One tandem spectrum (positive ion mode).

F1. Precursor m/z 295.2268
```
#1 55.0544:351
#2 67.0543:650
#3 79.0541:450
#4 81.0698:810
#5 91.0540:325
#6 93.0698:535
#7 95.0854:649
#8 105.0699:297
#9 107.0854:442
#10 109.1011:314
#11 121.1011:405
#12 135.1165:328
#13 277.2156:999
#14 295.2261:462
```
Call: Peaks explained: 277.2156 C18H29O2+, 95.0854 C7H11+, 93.0698 C7H9+, 81.0698 C6H9+, 79.0541 C6H7+, 67.0543 C5H7+. Ion formula C18H31O3+; adduct and structure open. It comes off at 6.4 min.

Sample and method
Sample origin: Mus musculus
MS platform: Q Exactive
Project: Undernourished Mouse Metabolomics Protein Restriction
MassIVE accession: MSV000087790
